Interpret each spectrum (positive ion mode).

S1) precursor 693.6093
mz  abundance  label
693.609  0.28  C42H81N2O5+ precursor
521.418  0.09  C32H57O5+
437.371  0.25  C26H49N2O3+
423.355  0.13
419.361  0.10  C26H47N2O2+
411.355  0.22
406.329  0.18  C25H44NO3+
405.346  0.23  C25H45N2O2+
393.346  0.14  C24H45N2O2+
147.113  0.10  C6H15N2O2+
129.102  1.00  C6H13N2O+
116.070  0.15  C5H10NO2+
115.086  0.87  C5H11N2O+
95.086  0.13  C7H11+
84.081  0.21  C5H10N+
81.070  0.12  C6H9+
70.065  0.26  C4H8N+
67.055  0.09  C5H7+
What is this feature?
C42H81N2O5+; most likely C42H80N2O5 as [M+H]+. No structure assigned. Likely class: Carboxylic acids and derivatives. tR 21.9 min.
Possible structures for C42H80N2O5 [M+H]+ (probability): CCCCCCCCC=CCCCCCCCC(=O)OC(CCCCCCCCCCCCCCC)CC(=O)NC(CCCCN)C(=O)O (in silico) (7%); CCCCCCCCCCCCCCCC(CC(=O)NC(CCCN)C(=O)O)OC(=O)CCCCCCCCCC1CC1CCCCCC (3%); none of these (90%)

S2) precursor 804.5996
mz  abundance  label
674.400  0.06
410.928  0.05
184.073  0.12  C9H12O4+•
177.112  0.06  C8H17O4+
133.085  0.35  C6H13O3+
122.884  0.05
104.071  0.08
89.060  1.00  C4H9O2+
87.044  0.08  C4H7O2+
85.102  0.05  C6H13+
71.086  0.28  C5H11+
67.924  0.05
57.070  0.23  C4H9+
What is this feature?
C40H86NO14+; most likely C40H82O14 as [M+NH4]+. No structure assigned. Likely class: Organooxygen compounds. tR 21.9 min.
Possible structures for C40H82O14 [M+NH4]+ (probability): CCCCCCCCCCCCCCOCCOCCOCCOCCOCCOCCOCCOCCOCCOCCOCCOCCOCCO (30%); none of these (70%)

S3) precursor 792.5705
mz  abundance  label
652.039  0.06
603.532  1.00  C39H71O4+
575.501  0.08  C37H67O4+
358.165  0.05  C20H24NO5+
339.286  0.09
265.250  0.12
252.177  0.06
184.073  0.08
135.116  0.07  C10H15+
130.159  0.10  C8H20N+
109.101  0.06  C8H13+
97.101  0.09  C7H13+
95.085  0.21  C7H11+
83.086  0.08  C6H11+
81.070  0.23  C6H9+
69.070  0.06  C5H9+
67.079  0.26
57.070  0.06  C4H9+
Identity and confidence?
phosphatidylglycerol (or its isomer BMP); PG 36:2; C42H79O10P; [M+NH4]+. Only the total of carbons and double bonds is known. tR 22.0 min.

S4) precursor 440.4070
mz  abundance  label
440.408  0.69  C27H54NO3+ precursor
384.346  0.03
340.319  1.00  C21H42NO2+
300.288  0.20  C18H38NO2+
283.262  0.25  C18H35O2+
123.117  0.04
102.091  0.04
62.061  0.10  C2H8NO+
57.070  0.02
What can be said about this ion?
C27H54NO3+; most likely C27H53NO3 as [M+H]+. No structure assigned. Likely class: Fatty Acyls. tR 21.9 min.
Possible structures for C27H53NO3 [M+H]+ (probability): CCCCCCCCCCCCCCCC(=O)OCCN1C(C)(C)CC(O)CC1(C)C (in silico) (20%); none of these (80%)

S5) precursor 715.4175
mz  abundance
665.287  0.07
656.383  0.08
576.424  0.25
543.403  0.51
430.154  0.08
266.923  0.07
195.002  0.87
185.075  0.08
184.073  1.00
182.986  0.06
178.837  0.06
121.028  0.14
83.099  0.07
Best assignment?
Not annotated. tR 21.8 min.

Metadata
Species: Postechiella marina
MS platform: Q Exactive Plus
Preparation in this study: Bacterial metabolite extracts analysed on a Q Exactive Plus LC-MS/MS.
Sample: material: bacterial metabolite extract; setting: Wadden Sea isolate
Data set: microbeMASST submission MPI Bremen
Tags: Bacteria, Metabolite extract
Repository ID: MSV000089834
